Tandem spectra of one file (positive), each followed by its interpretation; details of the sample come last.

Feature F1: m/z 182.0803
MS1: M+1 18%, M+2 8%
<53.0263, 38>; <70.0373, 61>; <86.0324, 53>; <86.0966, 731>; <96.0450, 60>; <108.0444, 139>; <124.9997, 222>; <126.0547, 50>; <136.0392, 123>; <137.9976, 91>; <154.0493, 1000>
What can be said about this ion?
The ion is C9H12NO3+. Retention 392 s. CE 35.
Peak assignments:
96.0450 C5H6NO+ loss of C4H6O2
108.0444 C6H6NO+ loss of C3H6O2
126.0547 C6H8NO2+ loss of C3H4O
136.0392 C7H6NO2+ loss of C2H6O
154.0493 C7H8NO3+ loss of C2H4

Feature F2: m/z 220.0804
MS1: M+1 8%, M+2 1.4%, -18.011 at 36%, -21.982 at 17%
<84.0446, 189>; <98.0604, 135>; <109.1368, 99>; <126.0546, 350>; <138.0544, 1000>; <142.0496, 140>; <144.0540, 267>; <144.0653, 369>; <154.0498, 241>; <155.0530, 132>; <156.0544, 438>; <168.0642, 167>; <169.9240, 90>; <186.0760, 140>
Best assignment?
The ion is C8H14NO6+. Retention 395 s. CE 35.
Peak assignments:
84.0446 C4H6NO+ loss of C4H8O5
98.0604 C5H8NO+ loss of C3H6O5
126.0546 C6H8NO2+ loss of C2H6O4
138.0544 C7H8NO2+ loss of CH6O4
142.0496 C6H8NO3+ loss of C2H6O3
144.0653 C6H10NO3+ loss of C2H4O3
154.0498 C7H8NO3+ loss of CH6O3

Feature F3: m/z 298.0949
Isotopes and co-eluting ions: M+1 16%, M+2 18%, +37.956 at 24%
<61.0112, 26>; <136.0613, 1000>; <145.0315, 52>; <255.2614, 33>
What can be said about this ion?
[M+H]+ of C11H15N5O3S: 5'-methylthioadenosine, CSCC1OC(n2cnc3c(N)ncnc32)C(O)C1O. Class: 5'-deoxyribonucleosides. Retention 411 s. CE 35.
Structure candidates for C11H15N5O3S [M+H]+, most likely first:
5'-methylthioadenosine, CSCC1OC(n2cnc3c(N)ncnc32)C(O)C1O 96%
not listed 4%
Peak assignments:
136.0613 C5H6N5+ protonated adenine
145.0315 C6H9O2S+ loss of C5H7N5O

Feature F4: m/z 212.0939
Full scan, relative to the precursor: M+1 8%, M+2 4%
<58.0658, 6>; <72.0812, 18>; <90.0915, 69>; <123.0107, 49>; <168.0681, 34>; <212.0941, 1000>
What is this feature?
The ion is C7H18NO4S+. Class: Organic sulfonic acids and derivatives. Retention 398 s. CE 35.
Peak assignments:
58.0658 C3H8N+ loss of C4H10O4S
72.0812 C4H10N+ loss of C3H8O4S
90.0915 C4H12NO+ loss of C3H6O3S
123.0107 C3H7O3S+ loss of C4H11NO
168.0681 C5H14NO3S+ loss of C2H4O
212.0941 precursor

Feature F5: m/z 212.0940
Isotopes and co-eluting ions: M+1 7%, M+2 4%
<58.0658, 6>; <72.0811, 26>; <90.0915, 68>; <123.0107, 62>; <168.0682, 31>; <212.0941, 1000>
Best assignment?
The ion is C7H18NO4S+. Class: Organic sulfonic acids and derivatives. Retention 423 s. CE 35.
Peak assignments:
58.0658 C3H8N+ loss of C4H10O4S
72.0811 C4H10N+ loss of C3H8O4S
90.0915 C4H12NO+ loss of C3H6O3S
123.0107 C3H7O3S+ loss of C4H11NO
168.0682 C5H14NO3S+ loss of C2H4O
212.0941 precursor

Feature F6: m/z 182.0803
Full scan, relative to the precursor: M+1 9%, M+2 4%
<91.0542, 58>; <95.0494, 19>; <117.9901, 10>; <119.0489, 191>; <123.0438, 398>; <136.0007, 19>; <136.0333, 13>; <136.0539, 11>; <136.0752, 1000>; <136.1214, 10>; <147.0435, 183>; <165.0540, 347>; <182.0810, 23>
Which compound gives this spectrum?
Putatively Tyrosine (C9H11NO3, [M+H]+): NC(Cc1ccc(O)cc1)C(=O)O. Retention 389 s. CE 35.
Peak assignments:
91.0542 C7H7+ loss of C2H5NO3
95.0494 C6H7O+ loss of C3H5NO2
119.0489 C8H7O+ loss of CH5NO2
123.0438 C7H7O2+ loss of C2H5NO
136.0752 C8H10NO+ loss of CH2O2
147.0435 C9H7O2+ loss of H2O + NH3
165.0540 C9H9O3+ loss of NH3
182.0810 precursor

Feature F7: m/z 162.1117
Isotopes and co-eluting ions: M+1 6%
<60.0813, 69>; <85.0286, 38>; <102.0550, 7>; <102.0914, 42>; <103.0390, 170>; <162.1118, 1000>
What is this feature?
The ion is C7H16NO3+. Retention 423 s. CE 35.
Peak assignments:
60.0813 C3H10N+ loss of C4H6O3
85.0286 C4H5O2+ loss of C3H11NO
102.0550 C4H8NO2+ loss of C3H8O
102.0914 C5H12NO+ loss of C2H4O2
103.0390 C4H7O3+ loss of C3H9N
162.1118 precursor

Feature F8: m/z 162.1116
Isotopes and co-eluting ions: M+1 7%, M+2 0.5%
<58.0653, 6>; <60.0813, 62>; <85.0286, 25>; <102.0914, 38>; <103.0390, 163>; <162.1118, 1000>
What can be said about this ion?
The ion is C7H16NO3+. Retention 401 s. CE 35.
Peak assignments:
60.0813 C3H10N+ loss of C4H6O3
85.0286 C4H5O2+ loss of C3H11NO
102.0914 C5H12NO+ loss of C2H4O2
103.0390 C4H7O3+ loss of C3H9N
162.1118 precursor

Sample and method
Sample origin: Mus musculus
Mass spectrometer: Thermo Q Exactive Orbitrap
Time: embryonic day 10
Genotype: wild type dam
Material: fetal brain
Treatment: 13C-glucose infusion of dam for 3 hours
Health: normal pregnancy (euglycemic)
Run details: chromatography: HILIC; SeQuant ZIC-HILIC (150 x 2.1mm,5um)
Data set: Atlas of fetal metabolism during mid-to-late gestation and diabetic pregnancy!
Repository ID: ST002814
